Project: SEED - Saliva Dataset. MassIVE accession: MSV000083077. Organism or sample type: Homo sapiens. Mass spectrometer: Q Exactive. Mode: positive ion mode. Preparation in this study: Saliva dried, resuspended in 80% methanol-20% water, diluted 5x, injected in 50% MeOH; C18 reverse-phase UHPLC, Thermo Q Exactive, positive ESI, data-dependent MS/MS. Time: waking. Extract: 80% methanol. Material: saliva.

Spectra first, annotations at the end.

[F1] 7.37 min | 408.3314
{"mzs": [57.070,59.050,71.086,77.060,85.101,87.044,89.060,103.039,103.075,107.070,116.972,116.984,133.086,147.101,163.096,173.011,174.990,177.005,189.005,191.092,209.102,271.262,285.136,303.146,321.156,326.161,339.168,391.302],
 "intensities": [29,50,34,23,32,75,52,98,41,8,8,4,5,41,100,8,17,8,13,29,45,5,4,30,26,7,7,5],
 "ann": ["C4H9+","C3H7O+","C5H11+","C3H9O2+","C6H13+","C4H7O2+","","C4H7O3+","C5H11O2+","C4H11O3+","","","","C7H15O3+","C7H15O4+","","","","","C8H15O5+","C8H17O6+","C17H35O2+","","","","","",""]}
[F2] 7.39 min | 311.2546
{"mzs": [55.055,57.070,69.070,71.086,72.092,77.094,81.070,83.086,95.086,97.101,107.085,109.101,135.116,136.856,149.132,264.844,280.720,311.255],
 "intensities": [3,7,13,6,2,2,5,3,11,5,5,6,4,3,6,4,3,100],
 "ann": ["C4H7+","C4H9+","C5H9+","C5H11+","","","C6H9+","C6H11+","C7H11+","C7H13+","C8H11+","C8H13+","C10H15+","","C11H17+","","","precursor"]}
[F3] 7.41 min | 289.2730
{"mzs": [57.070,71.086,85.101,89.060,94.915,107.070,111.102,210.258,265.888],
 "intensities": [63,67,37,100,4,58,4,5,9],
 "ann": ["C4H9+","C5H11+","C6H13+","","","C4H11O3+","","",""]}
[F4] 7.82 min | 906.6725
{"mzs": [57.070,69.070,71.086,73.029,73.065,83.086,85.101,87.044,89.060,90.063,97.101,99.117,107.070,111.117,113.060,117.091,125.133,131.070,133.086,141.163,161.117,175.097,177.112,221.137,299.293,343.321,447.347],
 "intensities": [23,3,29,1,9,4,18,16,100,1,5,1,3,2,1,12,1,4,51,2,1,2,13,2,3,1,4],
 "ann": ["C4H9+","","C5H11+","","C4H9O+","C6H11+","C6H13+","C4H7O2+","C4H9O2+","","C7H13+","","","","","C6H13O2+","","C6H11O3+","C6H13O3+","","","","C8H17O4+","","","","C28H47O4+"]}
[F5] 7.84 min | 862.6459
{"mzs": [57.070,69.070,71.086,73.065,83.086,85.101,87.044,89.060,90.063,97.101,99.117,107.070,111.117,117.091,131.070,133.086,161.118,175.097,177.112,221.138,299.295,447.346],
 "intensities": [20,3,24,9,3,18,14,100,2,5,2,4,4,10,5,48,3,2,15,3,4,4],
 "ann": ["C4H9+","","C5H11+","C4H9O+","","C6H13+","C4H7O2+","C4H9O2+","","C7H13+","","","","C6H13O2+","C6H11O3+","C6H13O3+","","","C8H17O4+","","",""]}
[F6] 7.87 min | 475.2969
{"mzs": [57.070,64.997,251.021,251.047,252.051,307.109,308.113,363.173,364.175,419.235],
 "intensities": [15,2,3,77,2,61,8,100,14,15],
 "ann": ["C4H9+","","","C12H12O4P+","","C16H20O4P+","","C20H28O4P+","","C24H36O4P+ (C4H8 lost)"]}
[F7] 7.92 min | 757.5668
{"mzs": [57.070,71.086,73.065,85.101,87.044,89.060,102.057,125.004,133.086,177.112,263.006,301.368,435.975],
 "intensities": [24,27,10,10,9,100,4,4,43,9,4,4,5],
 "ann": ["C4H9+","C5H11+","C4H9O+","C6H13+","C4H7O2+","C4H9O2+","","","C6H13O3+","C8H17O4+","","",""]}
[F8] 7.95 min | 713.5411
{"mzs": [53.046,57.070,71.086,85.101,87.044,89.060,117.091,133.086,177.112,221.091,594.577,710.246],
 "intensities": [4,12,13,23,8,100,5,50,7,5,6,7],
 "ann": ["","C4H9+","C5H11+","C6H13+","C4H7O2+","C4H9O2+","C6H13O2+","C6H13O3+","C8H17O4+","","",""]}
[F9] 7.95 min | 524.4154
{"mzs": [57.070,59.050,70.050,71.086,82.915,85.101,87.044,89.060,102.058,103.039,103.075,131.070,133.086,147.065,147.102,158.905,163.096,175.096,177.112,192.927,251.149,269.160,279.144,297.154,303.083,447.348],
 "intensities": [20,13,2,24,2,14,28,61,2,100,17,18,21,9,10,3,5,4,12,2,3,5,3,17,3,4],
 "ann": ["C4H9+","C3H7O+","","C5H11+","","C6H13+","C4H7O2+","","","C4H7O3+","C5H11O2+","C6H11O3+","","C6H11O4+","C7H15O3+","","C7H15O4+","C8H15O4+","","","","C11H25O7+","","C12H25O8+","",""]}
[F10] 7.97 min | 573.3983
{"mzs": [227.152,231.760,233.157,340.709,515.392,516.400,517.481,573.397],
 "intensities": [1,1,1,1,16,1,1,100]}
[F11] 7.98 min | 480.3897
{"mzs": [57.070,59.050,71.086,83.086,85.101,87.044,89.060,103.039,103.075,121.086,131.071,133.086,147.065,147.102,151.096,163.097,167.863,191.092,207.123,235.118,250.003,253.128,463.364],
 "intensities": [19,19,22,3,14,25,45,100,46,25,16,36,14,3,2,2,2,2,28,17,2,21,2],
 "ann": ["C4H9+","C3H7O+","C5H11+","","C6H13+","C4H7O2+","","C4H7O3+","C5H11O2+","C5H13O3+","C6H11O3+","","C6H11O4+","","","","","","C9H19O5+","C10H19O6+","","C10H21O7+",""]}
[F12] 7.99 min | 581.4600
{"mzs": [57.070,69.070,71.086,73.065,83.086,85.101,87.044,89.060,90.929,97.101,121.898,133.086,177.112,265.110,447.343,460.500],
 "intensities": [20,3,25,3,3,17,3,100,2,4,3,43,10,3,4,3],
 "ann": ["C4H9+","","C5H11+","","","C6H13+","","","","C7H13+","","","","","",""]}
[F13] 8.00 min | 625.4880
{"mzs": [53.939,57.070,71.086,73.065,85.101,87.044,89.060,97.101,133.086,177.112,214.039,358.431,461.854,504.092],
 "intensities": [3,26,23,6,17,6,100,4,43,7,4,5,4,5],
 "ann": ["","C4H9+","C5H11+","C4H9O+","C6H13+","C4H7O2+","C4H9O2+","C7H13+","C6H13O3+","C8H17O4+","","","",""]}
[F14] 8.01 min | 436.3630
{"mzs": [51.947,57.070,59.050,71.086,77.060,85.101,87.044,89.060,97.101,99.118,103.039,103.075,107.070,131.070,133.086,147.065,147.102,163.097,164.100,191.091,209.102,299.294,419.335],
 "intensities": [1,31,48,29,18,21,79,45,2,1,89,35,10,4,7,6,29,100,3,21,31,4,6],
 "ann": ["","C4H9+","C3H7O+","C5H11+","C3H9O2+","C6H13+","C4H7O2+","","","","C4H7O3+","C5H11O2+","C4H11O3+","","","C6H11O4+","C7H15O3+","C7H15O4+","","C8H15O5+","C8H17O6+","","C23H47O6+ (NH3 lost)"]}
[F15] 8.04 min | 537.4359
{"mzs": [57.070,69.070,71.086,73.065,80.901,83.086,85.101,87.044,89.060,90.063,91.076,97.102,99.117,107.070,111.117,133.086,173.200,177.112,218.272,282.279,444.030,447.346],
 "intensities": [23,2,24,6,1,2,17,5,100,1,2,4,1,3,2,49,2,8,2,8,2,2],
 "ann": ["C4H9+","","C5H11+","C4H9O+","","","C6H13+","C4H7O2+","","","","","","","","","","","","","",""]}
[F16] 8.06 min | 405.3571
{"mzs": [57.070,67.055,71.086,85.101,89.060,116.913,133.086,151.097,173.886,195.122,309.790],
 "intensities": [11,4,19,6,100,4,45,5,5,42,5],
 "ann": ["C4H9+","","C5H11+","C6H13+","","","","C6H15O4+","","C8H19O5+",""]}
[F17] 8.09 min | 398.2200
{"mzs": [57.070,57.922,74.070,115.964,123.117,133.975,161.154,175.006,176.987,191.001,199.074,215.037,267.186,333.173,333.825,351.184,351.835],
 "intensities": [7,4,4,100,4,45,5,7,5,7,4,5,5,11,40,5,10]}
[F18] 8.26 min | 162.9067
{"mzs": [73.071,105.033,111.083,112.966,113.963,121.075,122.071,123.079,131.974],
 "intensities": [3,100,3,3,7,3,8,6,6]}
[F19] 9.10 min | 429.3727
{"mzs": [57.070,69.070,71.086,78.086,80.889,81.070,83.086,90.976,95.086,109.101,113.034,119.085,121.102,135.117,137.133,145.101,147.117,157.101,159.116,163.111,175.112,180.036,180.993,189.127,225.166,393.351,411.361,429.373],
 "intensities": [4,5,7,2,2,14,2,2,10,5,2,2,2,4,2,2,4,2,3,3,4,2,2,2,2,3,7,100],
 "ann": ["C4H9+","C5H9+","C5H11+","","","C6H9+","C6H11+","","C7H11+","C8H13+","","C9H11+","C9H13+","C10H15+","C10H17+","C11H13+","C11H15+","C12H13+","C12H15+","C11H15O+","C12H15O+","","","C13H17O+","","C29H45+ (2 H2O lost)","C29H47O+ (H2O lost)","precursor"]}
[F20] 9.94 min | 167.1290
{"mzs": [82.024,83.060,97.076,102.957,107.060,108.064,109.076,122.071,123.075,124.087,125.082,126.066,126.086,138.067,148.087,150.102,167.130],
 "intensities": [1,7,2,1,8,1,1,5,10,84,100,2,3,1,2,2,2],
 "ann": ["","C4H7N2+ (C4H8N2 lost)","","","C6H7N2+ (C2H8N2 lost)","","","C6H8N3+ (C2H7N lost)","","C6H10N3+ (C2H5N lost)","C5H9N4+ (C3H6 lost)","","","","","","precursor"]}
[F21] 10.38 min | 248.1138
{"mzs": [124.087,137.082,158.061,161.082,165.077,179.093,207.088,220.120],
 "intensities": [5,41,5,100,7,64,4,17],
 "ann": ["C6H10N3+","C6H9N4+","","C8H9N4+ (C3H5NO2 lost)","C7H9N4O+ (C4H5NO lost)","C8H11N4O+ (C3H3NO lost)","C9H11N4O2+ (C2H3N lost)","C10H14N5O+ (CO lost)"]}
[F22] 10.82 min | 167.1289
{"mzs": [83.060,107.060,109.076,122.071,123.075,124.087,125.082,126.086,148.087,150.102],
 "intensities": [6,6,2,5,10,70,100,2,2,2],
 "ann": ["C4H7N2+ (C4H8N2 lost)","C6H7N2+ (C2H8N2 lost)","","C6H8N3+ (C2H7N lost)","","C6H10N3+ (C2H5N lost)","C5H9N4+ (C3H6 lost)","","",""]}
[F23] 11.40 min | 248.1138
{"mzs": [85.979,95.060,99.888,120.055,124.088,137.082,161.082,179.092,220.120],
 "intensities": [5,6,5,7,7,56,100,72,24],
 "ann": ["","C5H7N2+","","C6H6N3+","C6H10N3+","C6H9N4+","C8H9N4+ (C3H5NO2 lost)","C8H11N4O+ (C3H3NO lost)",""]}
[F24] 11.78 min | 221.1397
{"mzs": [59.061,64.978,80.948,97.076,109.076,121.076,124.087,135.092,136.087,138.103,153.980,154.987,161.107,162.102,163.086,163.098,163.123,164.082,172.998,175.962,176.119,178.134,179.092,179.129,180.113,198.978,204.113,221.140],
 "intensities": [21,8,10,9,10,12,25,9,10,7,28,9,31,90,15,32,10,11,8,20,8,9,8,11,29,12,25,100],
 "ann": ["C2H7N2+","","","C5H9N2+","C6H9N2+","C7H9N2+","C6H10N3+ (C5H7NO lost)","C8H11N2+ (C3H6N2O lost)","C7H10N3+ (C4H7NO lost)","C7H12N3+ (C4H5NO lost)","","","C10H13N2+ (CH4N2O lost)","C9H12N3+ (C2H5NO lost)","C9H11N2O+ (C2H6N2 lost)","C8H11N4+ (C3H6O lost)","C10H15N2+ (CH2N2O lost)","C8H10N3O+ (C3H7N lost)","","","C10H14N3+ (CH3NO lost)","C10H16N3+ (HNCO lost)","C8H11N4O+ (C3H6 lost)","C9H15N4+ (C2H2O lost)","C9H14N3O+ (C2H3N lost)","","C11H14N3O+ (NH3 lost)","precursor"]}

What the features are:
F1 (408.3314): Ion C21H46NO6+, likely [M+NH4]+ of C21H42O6; structure open. Class: Carboxylic acids and derivatives.
Structure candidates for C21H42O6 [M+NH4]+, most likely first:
- 0.30 2-[2-[2-(2-tridecoxyethoxy)ethoxy]ethoxy]acetic acid, CCCCCCCCCCCCCOCCOCCOCCOCC(=O)O
- 0.70 something else
F2 (311.2546): Ion C17H36NaO3+, likely [M+Na]+ of C17H36O3; structure open. Class: Organooxygen compounds. This ion alone may not settle the call.
F3 (289.2730): Ion C17H37O3+, likely [M+H]+ of C17H36O3; structure open. Class: Organooxygen compounds.
Structure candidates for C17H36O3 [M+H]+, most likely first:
- 0.27 2-(2-tridecoxyethoxy)ethanol, CCCCCCCCCCCCCOCCOCCO
- 0.73 something else
F4 (906.6725): Ion C45H96NO16+, likely [M+NH4]+ of C45H92O16; structure open. Class: Organooxygen compounds.
F5 (862.6459): Ion C43H92NO15+, likely [M+NH4]+ of C43H88O15; structure open. Class: Organooxygen compounds.
F6 (475.2969): Ion C28H44O4P+, likely [M+H]+ of C28H43O4P; structure open. Class: Organic phosphoric acids and derivatives.
Structure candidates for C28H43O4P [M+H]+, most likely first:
- 0.30 bis(2,4-ditert-butylphenyl) hydrogen phosphate, CC(C)(C)c1ccc(OP(=O)(O)Oc2ccc(C(C)(C)C)cc2C(C)(C)C)c(C(C)(C)C)c1
- 0.07 bis(2,6-ditert-butylphenyl) hydrogen phosphate, CC(C)(C)c1cccc(C(C)(C)C)c1OP(=O)(O)Oc1c(C(C)(C)C)cccc1C(C)(C)C
- 0.04 CC(C)(C)CC(C)(C)c1ccc(OP(=O)(O)Oc2ccc(C(C)(C)CC(C)(C)C)cc2)cc1
- 0.03 bis(3,5-ditert-butylphenyl) hydrogen phosphate, CC(C)(C)c1cc(OP(=O)(O)Oc2cc(C(C)(C)C)cc(C(C)(C)C)c2)cc(C(C)(C)C)c1
- 0.56 something else
F7 (757.5668): Ion C39H81O13+, likely [M+H]+ of C39H80O13; structure open. Class: Organooxygen compounds.
Structure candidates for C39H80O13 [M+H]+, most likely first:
- 0.44 CCCCCCCCCCCCCCCOCCOCCOCCOCCOCCOCCOCCOCCOCCOCCOCCOCCO
- 0.56 something else
F8 (713.5411): Ion C37H77O12+, likely [M+H]+ of C37H76O12; structure open. Class: Organooxygen compounds.
Structure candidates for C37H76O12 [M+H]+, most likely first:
- 0.44 CCCCCCCCCCCCCCCOCCOCCOCCOCCOCCOCCOCCOCCOCCOCCOCCO
- 0.56 something else
F9 (524.4154): Ion C27H58NO8+, likely [M+NH4]+ of C27H54O8; structure open. Class: Carboxylic acids and derivatives.
F10 (573.3983): Ion C29H58NaO9+, likely [M+Na]+ of C29H58O9; structure open. Class: Carboxylic acids and derivatives. This ion alone may not settle the call.
F11 (480.3897): Ion C25H54NO7+, likely [M+NH4]+ of C25H50O7; structure open.
Structure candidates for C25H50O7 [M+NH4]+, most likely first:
- 0.08 CCCCCCCCCCCCCCCOC(=O)COCCOCCOCCOCCO (in silico)
- 0.07 CCCCCCCCCCCCCCCOCCOCCOCCOCCOCC(=O)O
- 0.85 something else
F12 (581.4600): Ion C31H65O9+, likely [M+H]+ of C31H64O9; structure open. Class: Organooxygen compounds.
Structure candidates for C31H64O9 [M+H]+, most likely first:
- 0.46 CCCCCCCCCCCCCCCOCCOCCOCCOCCOCCOCCOCCOCCO
- 0.54 something else
F13 (625.4880): Ion C33H69O10+, likely [M+H]+ of C33H68O10; structure open. Class: Organooxygen compounds.
Structure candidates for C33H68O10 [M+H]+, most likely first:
- 0.30 CCCCCCCCCCCCCCCOCCOCCOCCOCCOCCOCCOCCOCCOCCO
- 0.70 something else
F14 (436.3630): Ion C23H50NO6+, likely [M+NH4]+ of C23H46O6; structure open.
Structure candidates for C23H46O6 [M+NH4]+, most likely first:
- 0.44 2-[2-[2-(2-pentadecoxyethoxy)ethoxy]ethoxy]acetic acid, CCCCCCCCCCCCCCCOCCOCCOCCOCC(=O)O
- 0.56 something else
F15 (537.4359): Composition C29H61O8+; not identified further. Class: Organooxygen compounds.
F16 (405.3571): Ion C23H49O5+, likely [M+H]+ of C23H48O5; structure open. Class: Organooxygen compounds.
Structure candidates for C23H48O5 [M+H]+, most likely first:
- 0.30 2-[2-[2-(2-pentadecoxyethoxy)ethoxy]ethoxy]ethanol, CCCCCCCCCCCCCCCOCCOCCOCCOCCO
- 0.04 CC(C)CCCC(C)CCCC(C)CCOCCOCCOCCOCCO
- 0.66 something else
F17 (398.2200): No annotation.
F18 (162.9067): Unknown.
F19 (429.3727): Ion C29H49O2+, likely [M+H]+ of C29H48O2; structure open. Class: Steroids and steroid derivatives.
Structure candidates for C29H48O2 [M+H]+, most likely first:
- 0.46 CCC(CCC(C)C1CCC2C3C(=O)C=C4CC(O)CCC4(C)C3CCC12C)C(C)C
- 0.08 Stigmastane-3,6-dione, CCC(CCC(C)C1CCC2C3CC(=O)C4CC(=O)CCC4(C)C3CCC12C)C(C)C
- 0.04 CCC(CCC(C)C1CCC2C3C(C=O)=C4CC(O)CCC4(C)C3CCC12C)C(C)C
- 0.03 CCC(CCC(C)C1CCC2C3C(=O)C(=O)C4CCCCC4(C)C3CCC12C)C(C)C
- 0.39 something else
F20 (167.1290): Composition C8H15N4+; not identified further.
F21 (248.1138): Tentative composition C11H14N5O2+.
F22 (167.1289): Composition C8H15N4+; not identified further.
F23 (248.1138): Tentative composition C11H14N5O2+.
F24 (221.1397): Composition C11H17N4O+; not identified further. This ion alone may not settle the call.
